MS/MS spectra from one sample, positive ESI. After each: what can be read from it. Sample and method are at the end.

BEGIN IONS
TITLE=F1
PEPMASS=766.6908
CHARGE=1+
577.520 66 C37H69O4+
493.426 100 C31H57O4+
467.410 80 C29H55O4+
95.086 71 C7H11+
85.102 35 C6H13+
81.071 61 C6H9+
71.086 57 C5H11+
69.071 36 C5H9+
67.055 36 C5H7+
57.071 38 C4H9+
END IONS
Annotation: The ion is C47H92NO6+. Likely class: Glycerolipids. RT = 15.9 min

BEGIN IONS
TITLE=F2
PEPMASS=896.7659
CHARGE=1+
600.507 30
599.504 100 C39H67O4+
109.102 21 C8H13+
107.086 13 C8H11+
95.086 52 C7H11+
93.070 22 C7H9+
81.071 65 C6H9+
79.055 18 C6H7+
69.071 15 C5H9+
67.055 55 C5H7+
END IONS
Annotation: [M+NH4]+ of TG 54:6, C57H98O6 (rule-based lipid annotation). RT = 15.9 min

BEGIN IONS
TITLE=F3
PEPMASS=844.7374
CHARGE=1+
599.504 57 C39H67O4+
571.473 45 C37H63O4+
549.489 66 C35H65O4+
547.473 86 C35H63O4+
109.102 44 C8H13+
95.086 100 C7H11+
93.071 45 C7H9+
81.071 92 C6H9+
67.055 74 C5H7+
59.061 92
END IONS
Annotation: Lipid: TG 50:4 (C53H94O6, [M+NH4]+). Sum composition; the individual chains are not resolved. RT = 15.9 min

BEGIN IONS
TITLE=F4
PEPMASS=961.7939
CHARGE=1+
876.704 23 C56H94NO6+
689.464 23
661.433 20
579.532 22
95.086 30 C7H11+
91.931 24
88.113 100 C5H14N+
84.912 23
83.061 91 C4H7N2+
81.070 27 C6H9+
END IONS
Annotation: The ion is C61H105N2O6+. This ion alone may not settle the call. RT = 15.9 min

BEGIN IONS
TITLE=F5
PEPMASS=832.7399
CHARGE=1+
573.489 39 C37H65O4+
561.489 50 C36H65O4+
535.473 83 C34H63O4+
399.363 96 C28H47O+
109.102 48 C8H13+
95.086 100 C7H11+
83.086 42 C6H11+
81.071 94 C6H9+
69.071 49 C5H9+
67.055 65 C5H7+
END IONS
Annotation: The ion is C52H98NO6+. Likely class: Glycerolipids. RT = 16.0 min

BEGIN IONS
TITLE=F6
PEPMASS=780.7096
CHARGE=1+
535.473 51 C34H63O4+
521.457 58 C33H61O4+
509.457 83 C32H61O4+
109.102 58 C8H13+
95.086 100 C7H11+
81.071 87 C6H9+
71.086 64 C5H11+
69.071 54 C5H9+
67.055 43 C5H7+
57.071 45 C4H9+
END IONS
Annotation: Level 3: TG 45:1 | C48H90O6 | [M+NH4]+. RT = 16.0 min

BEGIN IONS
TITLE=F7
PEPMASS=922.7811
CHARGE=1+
649.520 39 C43H69O4+
625.520 61 C41H69O4+
575.504 48 C37H67O4+
109.102 38 C8H13+
95.086 89 C7H11+
93.070 55 C7H9+
91.055 47 C7H7+
81.071 100 C6H9+
79.055 46 C6H7+
67.055 82 C5H7+
END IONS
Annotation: Lipid: TG 56:7 (C59H100O6, [M+NH4]+). RT = 16.0 min

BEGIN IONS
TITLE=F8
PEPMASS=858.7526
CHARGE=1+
601.522 50 C39H69O4+
561.489 56 C36H65O4+
121.102 45 C9H13+
109.102 46 C8H13+
95.086 91 C7H11+
93.071 45 C7H9+
83.086 44 C6H11+
81.071 100 C6H9+
69.071 45 C5H9+
67.055 79 C5H7+
END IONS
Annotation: Lipid: TG 51:4 (C54H96O6, [M+NH4]+). Sum composition; the individual chains are not resolved. RT = 16.1 min

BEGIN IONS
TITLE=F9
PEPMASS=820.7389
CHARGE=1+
575.504 94 C37H67O4+
549.489 51 C35H65O4+
547.473 100 C35H63O4+
523.473 85 C33H63O4+
521.457 58 C33H61O4+
109.102 49 C8H13+
95.086 84 C7H11+
81.071 64 C6H9+
71.086 50 C5H11+
67.055 52 C5H7+
END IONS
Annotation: [M+NH4]+ of TG 48:2, C51H94O6 (rule-based lipid annotation). Only the total of carbons and double bonds is known. RT = 16.2 min

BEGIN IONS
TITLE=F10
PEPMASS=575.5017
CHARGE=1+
575.504 100 precursor
109.102 20 C8H13+
95.086 42 C7H11+
93.071 12 C7H9+
83.086 16 C6H11+
81.071 47 C6H9+
71.086 16 C5H11+
69.071 18 C5H9+
67.055 39 C5H7+
57.071 18 C4H9+
END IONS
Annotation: The ion is C37H67O4+. Likely class: Glycerolipids. RT = 16.2 min

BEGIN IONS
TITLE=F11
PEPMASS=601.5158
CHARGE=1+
601.519 100 precursor
121.102 11 C9H13+
109.102 20 C8H13+
95.086 47 C7H11+
93.071 16 C7H9+
83.086 19 C6H11+
81.071 51 C6H9+
79.055 12 C6H7+
69.071 23 C5H9+
67.055 42 C5H7+
END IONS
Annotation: C39H69O4+; most likely C39H70O5 as [M+H-H2O]+. No structure assigned. RT = 16.2 min

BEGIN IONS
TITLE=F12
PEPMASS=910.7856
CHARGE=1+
589.520 76 C38H69O4+
563.505 45 C36H67O4+
109.102 44 C8H13+
95.086 95 C7H11+
93.070 65 C7H9+
91.055 47 C7H7+
81.071 100 C6H9+
79.055 56 C6H7+
69.071 44 C5H9+
67.055 73 C5H7+
END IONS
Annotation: The ion is C58H104NO6+. Likely class: Glycerolipids. RT = 16.2 min

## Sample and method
Sample origin: Homo sapiens
Mass spectrometer: Q-Exactive
Preparation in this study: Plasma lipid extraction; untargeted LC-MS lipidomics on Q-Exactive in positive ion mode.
Clinical group: early-stage lung cancer
Material: plasma
Method: positive mode LC-MS, Q-Exactive
Dataset: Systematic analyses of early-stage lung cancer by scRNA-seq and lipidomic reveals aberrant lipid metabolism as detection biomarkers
